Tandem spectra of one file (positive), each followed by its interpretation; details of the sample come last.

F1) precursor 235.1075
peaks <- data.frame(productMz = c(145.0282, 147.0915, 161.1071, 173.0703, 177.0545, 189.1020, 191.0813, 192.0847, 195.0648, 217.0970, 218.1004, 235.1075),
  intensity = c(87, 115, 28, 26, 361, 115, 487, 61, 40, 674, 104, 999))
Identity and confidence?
Peaks explained: 217.0970 C12H13N2O2+, 191.0813 C10H11N2O2+, 189.1020 C11H13N2O+, 177.0545 C10H9O3+, 147.0915 C9H11N2+, 145.0282 C9H5O2+. The ion is C12H15N2O3+. It comes off at 145 s.

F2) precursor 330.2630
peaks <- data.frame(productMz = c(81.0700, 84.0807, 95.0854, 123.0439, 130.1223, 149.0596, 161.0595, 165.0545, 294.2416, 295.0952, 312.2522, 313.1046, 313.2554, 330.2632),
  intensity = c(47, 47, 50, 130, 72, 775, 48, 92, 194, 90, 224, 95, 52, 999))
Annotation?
Assigned ions: 312.2522 C18H34NO3+, 149.0596 C9H9O2+. Ion C18H36NO4+, likely [M+H]+ of C18H35NO4; structure open. It comes off at 152 s.

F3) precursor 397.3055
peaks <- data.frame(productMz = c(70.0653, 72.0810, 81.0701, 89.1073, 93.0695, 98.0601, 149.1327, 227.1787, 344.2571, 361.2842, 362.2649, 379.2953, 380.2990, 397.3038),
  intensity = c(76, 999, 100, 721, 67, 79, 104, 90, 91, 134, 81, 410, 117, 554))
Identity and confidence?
Assigned ions: 89.1073 C4H13N2+, 72.0810 C4H10N+. Ion C22H41N2O4+, likely [M+H]+ of C22H40N2O4; structure open. It comes off at 149 s.

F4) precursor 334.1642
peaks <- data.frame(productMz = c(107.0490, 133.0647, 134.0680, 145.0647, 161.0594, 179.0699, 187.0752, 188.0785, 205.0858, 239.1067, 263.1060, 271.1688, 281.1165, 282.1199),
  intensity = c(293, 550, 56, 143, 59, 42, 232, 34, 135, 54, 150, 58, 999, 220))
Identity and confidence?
Peaks explained: 281.1165 C18H17O3+, 187.0752 C12H11O2+, 133.0647 C9H9O+, 107.0490 C7H7O+. Ion C18H24NO5+, likely [M+NH4]+ of C18H20O5; structure open. It comes off at 164 s.

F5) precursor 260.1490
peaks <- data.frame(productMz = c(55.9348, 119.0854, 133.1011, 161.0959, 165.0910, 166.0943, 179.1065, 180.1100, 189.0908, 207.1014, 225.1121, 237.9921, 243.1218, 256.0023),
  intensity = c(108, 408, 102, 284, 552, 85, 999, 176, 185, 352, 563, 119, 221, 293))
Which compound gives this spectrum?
Assigned ions: 225.1121 C12H17O4+, 179.1065 C11H15O2+, 165.0910 C10H13O2+, 119.0854 C9H11+. The ion is C12H22NO5+. It comes off at 139 s.

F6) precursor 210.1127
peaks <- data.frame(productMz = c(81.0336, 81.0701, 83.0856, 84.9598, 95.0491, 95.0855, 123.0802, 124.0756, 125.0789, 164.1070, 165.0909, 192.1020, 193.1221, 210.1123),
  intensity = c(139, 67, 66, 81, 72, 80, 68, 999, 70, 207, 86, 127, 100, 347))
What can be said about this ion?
Fragment formulas: 192.1020 C11H14NO2+, 164.1070 C10H14NO+, 124.0756 C7H10NO+, 81.0336 C5H5O+. The ion is C11H16NO3+. It comes off at 158 s.

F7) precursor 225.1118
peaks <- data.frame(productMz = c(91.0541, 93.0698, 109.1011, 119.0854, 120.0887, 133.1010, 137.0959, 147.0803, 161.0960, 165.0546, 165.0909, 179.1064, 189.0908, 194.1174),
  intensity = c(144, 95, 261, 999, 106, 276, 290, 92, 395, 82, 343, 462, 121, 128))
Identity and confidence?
Fragments: 179.1064 C11H15O2+, 161.0960 C11H13O+, 119.0854 C9H11+. The ion is C12H17O4+. It comes off at 138 s.

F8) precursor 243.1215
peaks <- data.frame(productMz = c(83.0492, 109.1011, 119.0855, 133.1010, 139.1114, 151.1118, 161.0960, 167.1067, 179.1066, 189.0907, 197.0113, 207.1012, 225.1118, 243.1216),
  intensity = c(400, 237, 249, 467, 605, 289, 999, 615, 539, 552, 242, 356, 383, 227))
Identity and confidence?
Main product ions: 167.1067 C10H15O2+, 161.0960 C11H13O+. The ion is best explained as C12H19O5+. It comes off at 156 s.

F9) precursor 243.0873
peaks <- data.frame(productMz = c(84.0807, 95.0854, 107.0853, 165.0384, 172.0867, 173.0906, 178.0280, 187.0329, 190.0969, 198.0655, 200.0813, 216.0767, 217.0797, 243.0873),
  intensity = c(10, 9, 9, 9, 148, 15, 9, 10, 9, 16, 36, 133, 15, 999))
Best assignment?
The precursor loses CHN (hydrogen cyanide) to 216.0767. Neutral formula C12H10N4O2 ([M+H]+); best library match lumichrome, SMILES Cc1cc2nc3nc(O)nc(O)c3nc2cc1C. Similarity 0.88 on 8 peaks. It comes off at 162 s.

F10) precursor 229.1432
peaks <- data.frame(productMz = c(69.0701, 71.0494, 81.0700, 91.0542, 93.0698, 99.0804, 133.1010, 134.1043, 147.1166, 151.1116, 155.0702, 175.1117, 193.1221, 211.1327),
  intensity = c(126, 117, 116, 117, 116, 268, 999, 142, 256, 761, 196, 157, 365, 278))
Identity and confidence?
Main product ions: 211.1327 C12H19O3+, 193.1221 C12H17O2+, 151.1116 C10H15O+, 147.1166 C11H15+, 133.1010 C10H13+, 99.0804 C6H11O+. Ion C12H21O4+, likely [M+H]+ of C12H20O4; structure open. It comes off at 138 s.
Chance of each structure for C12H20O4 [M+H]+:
  11-hydroxy-9,10-dihydrojasmonic acid, CC(O)CCCC1C(=O)CCC1CC(=O)O 9%
  12-hydroxy-9,10-dihydrojasmonic acid, O=C(O)CC1CCC(=O)C1CCCCCO 6%
  CCC(O)CCC1C(=O)CCC1CC(=O)O (in silico) 3%
  other 82%

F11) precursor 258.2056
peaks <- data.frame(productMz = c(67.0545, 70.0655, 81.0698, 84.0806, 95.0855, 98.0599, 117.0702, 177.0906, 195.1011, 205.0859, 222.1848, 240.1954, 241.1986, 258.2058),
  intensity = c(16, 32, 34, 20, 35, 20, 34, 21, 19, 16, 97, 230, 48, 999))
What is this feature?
Fragment formulas: 240.1954 C14H26NO2+, 222.1848 C14H24NO+, 95.0855 C7H11+. Ion C14H28NO3+, likely [M+H]+ of C14H27NO3; structure open. It comes off at 127 s.
Chance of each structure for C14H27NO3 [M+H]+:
  CC1NC(CCCCCCCC(=O)O)CCC1O 13%
  other 87%

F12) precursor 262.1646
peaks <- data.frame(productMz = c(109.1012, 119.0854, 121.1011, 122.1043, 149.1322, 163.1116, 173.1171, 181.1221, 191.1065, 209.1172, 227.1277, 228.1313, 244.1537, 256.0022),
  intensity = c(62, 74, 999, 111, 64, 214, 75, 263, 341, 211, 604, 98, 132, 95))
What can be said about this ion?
Peaks explained: 227.1277 C12H19O4+, 191.1065 C12H15O2+. The ion is C12H24NO5+. It comes off at 135 s.

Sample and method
Species: Mus musculus
Instrument: Q Exactive
Strain: C57BL/6N
Method: C18 UHPLC, Q Exactive, positive mode
Material: feces
Title: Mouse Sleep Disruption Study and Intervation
